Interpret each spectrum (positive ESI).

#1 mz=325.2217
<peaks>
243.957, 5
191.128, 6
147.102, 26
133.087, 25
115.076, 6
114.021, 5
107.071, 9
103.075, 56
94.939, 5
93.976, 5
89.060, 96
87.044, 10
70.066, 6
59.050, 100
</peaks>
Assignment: Ion C15H33O7+, likely [M+H]+ of C15H32O7; structure open. Likely class: Organooxygen compounds. Confidence 0.98. Elutes at 174 s.
Assigned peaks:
m/z 191.128 C9H19O4+
m/z 147.102 C7H15O3+
m/z 133.087 C6H13O3+
m/z 115.076 C6H11O2+
m/z 107.071 C4H11O3+
m/z 103.075 C5H11O2+
m/z 89.060 C4H9O2+
m/z 87.044 C4H7O2+
m/z 59.050 C3H7O+
Chance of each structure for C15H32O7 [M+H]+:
OCCCOCCCOCCCOCCOCCOCCO (in silico): 0.06
CCOCCOCCOCCOCCOCCOCCOC: 0.05
COCCOCCCOCCOCCOCCOCCOC (in silico): 0.03
other: 0.86

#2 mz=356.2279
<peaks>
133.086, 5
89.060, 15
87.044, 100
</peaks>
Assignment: Ion C15H34NO8+, likely [M+NH4]+ of C15H30O8; structure open. Confidence 0.95. Elutes at 174 s.
Assigned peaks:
m/z 133.086 C6H13O3+
m/z 89.060 C4H9O2+
m/z 87.044 C4H7O2+

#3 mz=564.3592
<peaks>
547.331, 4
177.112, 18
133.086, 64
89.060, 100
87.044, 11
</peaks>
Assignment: dodecaethylene glycol, C24H50O13, [M+NH4]+, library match (level 2). SMILES O(CCO)CCOCCOCCOCCOCCOCCOCCOCCOCCOCCOCCO. Elutes at 177 s.
Assigned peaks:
m/z 547.331 C24H51O13+
m/z 177.112 C8H17O4+
m/z 133.086 C6H13O3+
m/z 89.060 C4H9O2+
m/z 87.044 C4H7O2+

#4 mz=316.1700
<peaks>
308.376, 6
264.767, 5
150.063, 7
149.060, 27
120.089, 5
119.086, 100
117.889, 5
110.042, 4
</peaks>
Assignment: No confident match or formula. Elutes at 180 s.

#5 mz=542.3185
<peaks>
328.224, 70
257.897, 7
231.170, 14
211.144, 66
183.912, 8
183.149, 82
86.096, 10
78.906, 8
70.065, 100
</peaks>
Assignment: Ion C25H44N5O8+, likely [M+H]+ of C25H43N5O8; structure open. Likely class: Polypeptides. Confidence 0.99. Elutes at 180 s.
Assigned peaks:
m/z 328.224 C16H30N3O4+
m/z 231.170 C11H23N2O3+
m/z 211.144 C11H19N2O2+
m/z 183.149 C10H19N2O+
m/z 86.096 C5H12N+
m/z 70.065 C4H8N+
Chance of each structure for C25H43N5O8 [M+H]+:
CC(C)CC(NC(=O)C1CCCN1C(=O)C(NC(=O)C(N)CC(=O)O)C(C)C)C(=O)NC(C(=O)O)C(C)C (in silico): 0.14
CCC(C)C(NC(=O)C1CCCN1C(=O)C(NC(=O)C(N)CC(=O)O)C(C)C)C(=O)NC(C(=O)O)C(C)C (in silico): 0.06
other: 0.80

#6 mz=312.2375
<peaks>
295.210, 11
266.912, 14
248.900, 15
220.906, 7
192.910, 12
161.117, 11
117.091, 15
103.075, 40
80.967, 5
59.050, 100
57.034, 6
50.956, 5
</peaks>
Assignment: Ion C14H34NO6+, likely [M+NH4]+ of C14H30O6; structure open. Likely class: Organooxygen compounds. Confidence 0.92. Elutes at 180 s.
Assigned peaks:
m/z 295.210 C14H31O6+
m/z 161.117 C8H17O3+
m/z 117.091 C6H13O2+
m/z 103.075 C5H11O2+
m/z 59.050 C3H7O+
m/z 57.034 C3H5O+
Chance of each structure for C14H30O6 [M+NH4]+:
COCCOCCCOCCCOCCOCCOC (in silico): 0.20
other: 0.80

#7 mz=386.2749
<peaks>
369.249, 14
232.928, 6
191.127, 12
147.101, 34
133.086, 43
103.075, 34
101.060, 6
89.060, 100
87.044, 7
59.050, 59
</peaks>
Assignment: Ion C17H40NO8+, likely [M+NH4]+ of C17H36O8; structure open. Likely class: Organooxygen compounds. Confidence 0.99. Elutes at 181 s.
Assigned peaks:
m/z 369.249 C17H37O8+
m/z 191.127 C9H19O4+
m/z 147.101 C7H15O3+
m/z 133.086 C6H13O3+
m/z 103.075 C5H11O2+
m/z 101.060 C5H9O2+
m/z 89.060 C4H9O2+
m/z 87.044 C4H7O2+
m/z 59.050 C3H7O+

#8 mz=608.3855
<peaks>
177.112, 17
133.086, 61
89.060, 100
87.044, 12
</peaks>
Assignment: Level 3: C26H54O14 | [M+NH4]+ | HO-PEG13-OH or isomer | C(COCCOCCO)OCCOCCOCCOCCOCCOCCOCCOCCOCCOCCO. Elutes at 182 s.
Assigned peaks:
m/z 177.112 C8H17O4+
m/z 133.086 C6H13O3+
m/z 89.060 C4H9O2+
m/z 87.044 C4H7O2+

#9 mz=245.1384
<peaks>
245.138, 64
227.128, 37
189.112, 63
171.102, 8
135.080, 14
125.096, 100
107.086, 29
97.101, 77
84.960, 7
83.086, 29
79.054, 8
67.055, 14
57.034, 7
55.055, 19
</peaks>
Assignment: Ion formula C12H21O5+; adduct and structure open. Confidence 1.00. Elutes at 186 s.
Assigned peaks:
m/z 245.138 precursor
m/z 227.128 C12H19O4+
m/z 189.112 C9H17O4+
m/z 171.102 C9H15O3+
m/z 135.080 C9H11O+
m/z 125.096 C8H13O+
m/z 107.086 C8H11+
m/z 97.101 C7H13+
m/z 83.086 C6H11+
m/z 79.054 C6H7+
m/z 67.055 C5H7+
m/z 57.034 C3H5O+
m/z 55.055 C4H7+

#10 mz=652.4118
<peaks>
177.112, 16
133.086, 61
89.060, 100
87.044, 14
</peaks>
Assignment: Tentative: HO-PEG14-OH (C28H58O15, [M+NH4]+), OCCOCCOCCOCCOCCOCCOCCOCCOCCOCCOCCOCCOCCOCCO, or a close isomer. Elutes at 187 s.
Assigned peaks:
m/z 177.112 C8H17O4+
m/z 133.086 C6H13O3+
m/z 89.060 C4H9O2+
m/z 87.044 C4H7O2+

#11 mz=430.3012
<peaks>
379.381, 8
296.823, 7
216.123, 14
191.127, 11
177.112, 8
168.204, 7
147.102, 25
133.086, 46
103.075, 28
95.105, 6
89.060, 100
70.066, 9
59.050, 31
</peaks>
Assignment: Ion C19H44NO9+, likely [M+NH4]+ of C19H40O9; structure open. Likely class: Organooxygen compounds. Confidence 0.97. Elutes at 189 s.
Assigned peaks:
m/z 216.123 C10H18NO4+
m/z 191.127 C9H19O4+
m/z 177.112 C8H17O4+
m/z 147.102 C7H15O3+
m/z 133.086 C6H13O3+
m/z 103.075 C5H11O2+
m/z 89.060 C4H9O2+
m/z 59.050 C3H7O+

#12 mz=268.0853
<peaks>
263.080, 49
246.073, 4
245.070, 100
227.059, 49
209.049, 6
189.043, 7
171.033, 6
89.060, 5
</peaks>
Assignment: Not annotated. Elutes at 193 s.

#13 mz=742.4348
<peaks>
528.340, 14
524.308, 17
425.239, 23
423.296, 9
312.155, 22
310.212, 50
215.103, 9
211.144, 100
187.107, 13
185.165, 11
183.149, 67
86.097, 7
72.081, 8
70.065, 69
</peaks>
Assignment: Ion C34H60N7O11+, likely [M+H]+ of C34H59N7O11; structure open. Likely class: Carboxylic acids and derivatives. Confidence 1.00. Elutes at 194 s.
Assigned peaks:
m/z 312.155 C14H22N3O5+
m/z 310.212 C16H28N3O3+
m/z 211.144 C11H19N2O2+
m/z 187.107 C8H15N2O3+
m/z 185.165 C10H21N2O+
m/z 183.149 C10H19N2O+
m/z 86.097 C5H12N+
m/z 72.081 C4H10N+
m/z 70.065 C4H8N+

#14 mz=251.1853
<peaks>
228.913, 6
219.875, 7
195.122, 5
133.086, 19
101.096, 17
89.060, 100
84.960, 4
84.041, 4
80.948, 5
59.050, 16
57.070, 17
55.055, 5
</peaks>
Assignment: Formula C12H26O5, ion [M+H]+. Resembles Tetraethyleneglycol monobutyl ether (CCCCOCCOCCOCCOCCO) but not peak for peak; possibly an isomer. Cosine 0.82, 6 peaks. Elutes at 202 s.
Assigned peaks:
m/z 195.122 C8H19O5+
m/z 133.086 C6H13O3+
m/z 101.096 C6H13O+
m/z 89.060 C4H9O2+
m/z 59.050 C3H7O+
m/z 57.070 C4H9+
m/z 55.055 C4H7+

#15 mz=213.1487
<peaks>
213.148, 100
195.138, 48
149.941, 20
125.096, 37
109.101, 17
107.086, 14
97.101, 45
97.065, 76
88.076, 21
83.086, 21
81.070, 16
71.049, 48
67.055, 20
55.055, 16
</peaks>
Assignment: Ion formula C12H21O3+; adduct and structure open. Confidence 1.00. Elutes at 205 s.
Assigned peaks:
m/z 213.148 precursor
m/z 195.138 C12H19O2+
m/z 125.096 C8H13O+
m/z 109.101 C8H13+
m/z 107.086 C8H11+
m/z 97.101 C7H13+
m/z 97.065 C6H9O+
m/z 83.086 C6H11+
m/z 81.070 C6H9+
m/z 71.049 C4H7O+
m/z 67.055 C5H7+
m/z 55.055 C4H7+

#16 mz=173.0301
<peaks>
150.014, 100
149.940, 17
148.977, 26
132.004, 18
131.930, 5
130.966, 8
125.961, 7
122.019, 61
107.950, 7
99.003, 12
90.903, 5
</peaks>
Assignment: Not annotated. Elutes at 205 s.

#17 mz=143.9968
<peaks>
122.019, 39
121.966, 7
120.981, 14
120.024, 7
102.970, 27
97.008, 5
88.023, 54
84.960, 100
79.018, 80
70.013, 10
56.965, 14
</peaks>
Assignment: Unassigned. Elutes at 210 s.

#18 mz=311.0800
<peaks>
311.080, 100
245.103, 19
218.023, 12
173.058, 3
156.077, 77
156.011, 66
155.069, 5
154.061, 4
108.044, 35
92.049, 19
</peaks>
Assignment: [M+H]+, C12H14N4O4S, COc1cc(NS(=O)(=O)c2ccc(N)cc2)nc(OC)n1, Sulfadimethoxine [level 2] The spectrum does not separate it from Sulfadoxine (COc1ncnc(NS(=O)(=O)c2ccc(N)cc2)c1OC). Elutes at 215 s.
Assigned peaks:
m/z 311.080 precursor
m/z 245.103 C12H13N4O2+
m/z 218.023 C6H8N3O4S+
m/z 156.077 C6H10N3O2+
m/z 156.011 C6H6NO2S+
m/z 154.061 C6H8N3O2+
m/z 108.044 C6H6NO+
m/z 92.049 C6H6N+

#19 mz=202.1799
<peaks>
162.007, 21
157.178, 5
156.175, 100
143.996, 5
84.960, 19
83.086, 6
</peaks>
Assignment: Ion C11H24NO2+, likely [M+H]+ of C11H23NO2; structure open. Confidence 0.99. Elutes at 235 s.
Assigned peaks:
m/z 156.175 C10H22N+
m/z 83.086 C6H11+
Chance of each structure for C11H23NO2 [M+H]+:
2-aminoundecanoic acid, CCCCCCCCCC(N)C(=O)O: 0.45
CC(C)CCCCCCC(N)C(=O)O (in silico): 0.07
other: 0.48

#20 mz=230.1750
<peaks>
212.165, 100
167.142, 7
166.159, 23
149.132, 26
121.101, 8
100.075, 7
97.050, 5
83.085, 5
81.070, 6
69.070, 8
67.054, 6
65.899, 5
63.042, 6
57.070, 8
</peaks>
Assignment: Ion C12H24NO3+, likely [M+H]+ of C12H23NO3; structure open. Confidence 0.93. Elutes at 239 s.
Assigned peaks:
m/z 212.165 C12H22NO2+
m/z 166.159 C11H20N+
m/z 149.132 C11H17+
m/z 121.101 C9H13+
m/z 100.075 C5H10NO+
m/z 83.085 C6H11+
m/z 81.070 C6H9+
m/z 69.070 C5H9+
m/z 67.054 C5H7+
m/z 57.070 C4H9+
Chance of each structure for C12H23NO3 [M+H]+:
12-amino-12-oxododecanoic acid, NC(=O)CCCCCCCCCCC(=O)O (in silico): 0.21
other: 0.79

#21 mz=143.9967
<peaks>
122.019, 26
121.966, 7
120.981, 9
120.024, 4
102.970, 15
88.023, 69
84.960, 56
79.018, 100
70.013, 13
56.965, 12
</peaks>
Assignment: Unknown. Elutes at 240 s.

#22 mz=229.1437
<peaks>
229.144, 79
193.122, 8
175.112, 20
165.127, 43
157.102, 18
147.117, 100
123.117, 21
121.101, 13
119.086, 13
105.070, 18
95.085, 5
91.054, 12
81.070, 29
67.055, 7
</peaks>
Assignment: [M+H]+ of C12H20O4. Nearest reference: FA 12:2;O2; the fit is partial. Class: fatty acid. Elutes at 241 s.
Assigned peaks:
m/z 229.144 precursor
m/z 193.122 C12H17O2+
m/z 175.112 C12H15O+
m/z 165.127 C11H17O+
m/z 157.102 C12H13+
m/z 147.117 C11H15+
m/z 123.117 C9H15+
m/z 121.101 C9H13+
m/z 119.086 C9H11+
m/z 105.070 C8H9+
m/z 95.085 C7H11+
m/z 91.054 C7H7+
m/z 81.070 C6H9+
m/z 67.055 C5H7+

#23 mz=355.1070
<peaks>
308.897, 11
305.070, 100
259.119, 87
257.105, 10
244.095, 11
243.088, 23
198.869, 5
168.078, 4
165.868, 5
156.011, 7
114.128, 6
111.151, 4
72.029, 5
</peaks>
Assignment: Ion C14H19N4O5S+, likely [M+H]+ of C14H18N4O5S; structure open. Confidence 0.94. Elutes at 244 s.
Assigned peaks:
m/z 305.070 C13H13N4O3S+
m/z 259.119 C13H15N4O2+
m/z 257.105 C13H13N4O2+
m/z 244.095 C12H12N4O2+•
m/z 243.088 C12H11N4O2+
m/z 156.011 C6H6NO2S+

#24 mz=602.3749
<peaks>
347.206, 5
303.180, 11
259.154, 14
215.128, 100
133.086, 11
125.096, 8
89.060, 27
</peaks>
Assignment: Ion C27H56NO13+, likely [M+NH4]+ of C27H52O13; structure open. Confidence 0.97. Elutes at 245 s.
Assigned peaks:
m/z 303.180 C15H27O6+
m/z 259.154 C13H23O5+
m/z 215.128 C11H19O4+
m/z 133.086 C6H13O3+
m/z 125.096 C8H13O+
m/z 89.060 C4H9O2+
Chance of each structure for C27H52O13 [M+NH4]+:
O=C(O)CCCCCCCC(=O)OCCOCCOCCOCCOCCOCCOCCOCCOCCO (in silico): 0.15
O=C(CCCCCCCC(=O)OCCOCCOCCOCCOCCO)OCCOCCOCCOCCO (in silico): 0.07
other: 0.78

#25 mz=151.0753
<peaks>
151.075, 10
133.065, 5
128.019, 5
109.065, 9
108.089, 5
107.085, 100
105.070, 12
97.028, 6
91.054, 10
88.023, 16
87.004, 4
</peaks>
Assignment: Ion C9H11O2+, likely [M+H]+ of C9H10O2; structure open. Likely class: Benzene and substituted derivatives. Confidence 1.00. Elutes at 247 s.
Assigned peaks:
m/z 151.075 precursor
m/z 133.065 C9H9O+
m/z 109.065 C7H9O+
m/z 107.085 C8H11+
m/z 105.070 C8H9+
m/z 97.028 C5H5O2+
m/z 91.054 C7H7+
Chance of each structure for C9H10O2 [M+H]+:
3,4-Dimethylbenzoic acid, Cc1ccc(C(=O)O)cc1C: 0.21
2,3-dimethylbenzoic acid, Cc1cccc(C(=O)O)c1C: 0.08
3,5-dimethylbenzoic acid, Cc1cc(C)cc(C(=O)O)c1: 0.08
2,4-dimethylbenzoic acid, Cc1ccc(C(=O)O)c(C)c1: 0.05
other: 0.58

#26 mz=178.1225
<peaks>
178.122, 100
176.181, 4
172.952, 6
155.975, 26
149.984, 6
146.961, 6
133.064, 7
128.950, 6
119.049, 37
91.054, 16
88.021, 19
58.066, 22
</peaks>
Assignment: Ion formula C11H16NO+; adduct and structure open. Confidence 1.00. Elutes at 247 s.
Assigned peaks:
m/z 178.122 precursor
m/z 133.064 C9H9O+
m/z 119.049 C8H7O+
m/z 91.054 C7H7+
m/z 58.066 C3H8N+
Chance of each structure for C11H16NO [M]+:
trimethyl(phenacyl)azanium, C[N+](C)(C)CC(=O)c1ccccc1: 0.23
(3-formylphenyl)methyl-trimethylazanium, C[N+](C)(C)Cc1cccc(C=O)c1: 0.18
(2-formylphenyl)methyl-trimethylazanium, C[N+](C)(C)Cc1ccccc1C=O: 0.17
(4-formylphenyl)methyl-trimethylazanium, C[N+](C)(C)Cc1ccc(C=O)cc1: 0.04
other: 0.38

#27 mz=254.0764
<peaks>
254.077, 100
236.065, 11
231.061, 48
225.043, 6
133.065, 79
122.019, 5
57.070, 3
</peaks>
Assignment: No annotation. Elutes at 248 s.

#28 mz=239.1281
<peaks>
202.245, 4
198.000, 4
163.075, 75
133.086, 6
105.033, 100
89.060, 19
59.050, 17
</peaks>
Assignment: Ion C13H19O4+, likely [M+H]+ of C13H18O4; structure open. Confidence 0.98. Elutes at 251 s.
Assigned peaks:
m/z 163.075 C10H11O2+
m/z 133.086 C6H13O3+
m/z 105.033 C7H5O+
m/z 89.060 C4H9O2+
m/z 59.050 C3H7O+
Chance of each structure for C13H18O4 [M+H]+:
2-[2-(2-methoxyethoxy)ethoxy]-1-phenylethanone, COCCOCCOCC(=O)c1ccccc1: 0.14
1-(2-hydroxypropoxy)propan-2-yl benzoate, CC(O)COCC(C)OC(=O)c1ccccc1: 0.09
other: 0.77

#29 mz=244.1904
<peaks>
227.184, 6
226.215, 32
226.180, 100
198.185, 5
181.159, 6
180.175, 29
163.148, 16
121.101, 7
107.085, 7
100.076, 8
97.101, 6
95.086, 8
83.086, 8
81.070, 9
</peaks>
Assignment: Ion C13H26NO3+, likely [M+H]+ of C13H25NO3; structure open. Likely class: Fatty Acyls. Confidence 0.97. Elutes at 261 s.
Assigned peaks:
m/z 226.180 C13H24NO2+
m/z 198.185 C12H24NO+
m/z 181.159 C12H21O+
m/z 180.175 C12H22N+
m/z 163.148 C12H19+
m/z 121.101 C9H13+
m/z 107.085 C8H11+
m/z 100.076 C5H10NO+
m/z 97.101 C7H13+
m/z 95.086 C7H11+
m/z 83.086 C6H11+
m/z 81.070 C6H9+
Chance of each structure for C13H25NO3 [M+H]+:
13-amino-13-oxotridecanoic acid, NC(=O)CCCCCCCCCCCC(=O)O (in silico): 0.21
other: 0.79

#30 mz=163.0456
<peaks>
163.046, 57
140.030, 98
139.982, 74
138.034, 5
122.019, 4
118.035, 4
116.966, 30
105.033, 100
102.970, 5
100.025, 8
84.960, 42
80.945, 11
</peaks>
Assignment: Not annotated. Elutes at 278 s.

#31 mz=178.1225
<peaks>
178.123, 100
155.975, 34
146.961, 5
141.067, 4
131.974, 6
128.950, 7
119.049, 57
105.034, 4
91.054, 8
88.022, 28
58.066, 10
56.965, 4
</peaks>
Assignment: Ion formula C11H16NO+; adduct and structure open. Confidence 1.00. Elutes at 279 s.
Assigned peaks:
m/z 178.123 precursor
m/z 119.049 C8H7O+
m/z 105.034 C7H5O+
m/z 91.054 C7H7+
m/z 58.066 C3H8N+
Chance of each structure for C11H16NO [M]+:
trimethyl(phenacyl)azanium, C[N+](C)(C)CC(=O)c1ccccc1: 0.23
(3-formylphenyl)methyl-trimethylazanium, C[N+](C)(C)Cc1cccc(C=O)c1: 0.18
(2-formylphenyl)methyl-trimethylazanium, C[N+](C)(C)Cc1ccccc1C=O: 0.17
(4-formylphenyl)methyl-trimethylazanium, C[N+](C)(C)Cc1ccc(C=O)cc1: 0.04
other: 0.38

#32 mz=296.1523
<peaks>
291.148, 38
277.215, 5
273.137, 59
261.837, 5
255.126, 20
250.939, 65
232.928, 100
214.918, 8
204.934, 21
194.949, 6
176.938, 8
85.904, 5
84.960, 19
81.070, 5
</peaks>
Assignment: Not annotated. Elutes at 280 s.

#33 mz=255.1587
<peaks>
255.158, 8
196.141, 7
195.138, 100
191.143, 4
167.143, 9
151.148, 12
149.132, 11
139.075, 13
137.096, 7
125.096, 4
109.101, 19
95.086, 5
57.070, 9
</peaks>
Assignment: Ion formula C14H23O4+; adduct and structure open. Confidence 0.99. Elutes at 281 s.
Assigned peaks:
m/z 255.158 precursor
m/z 195.138 C12H19O2+
m/z 191.143 C13H19O+
m/z 167.143 C11H19O+
m/z 151.148 C11H19+
m/z 149.132 C11H17+
m/z 139.075 C8H11O2+
m/z 137.096 C9H13O+
m/z 125.096 C8H13O+
m/z 109.101 C8H13+
m/z 95.086 C7H11+
m/z 57.070 C4H9+

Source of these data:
Source: Homo sapiens
Acquired on: Q Exactive
Preparation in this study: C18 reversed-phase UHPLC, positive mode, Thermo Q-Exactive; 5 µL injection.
Sample: method: C18 reversed-phase, positive mode, Q Exactive; time: waking
Data set: SEED - - part 1 Jan 2018
Tags: SEED, Human
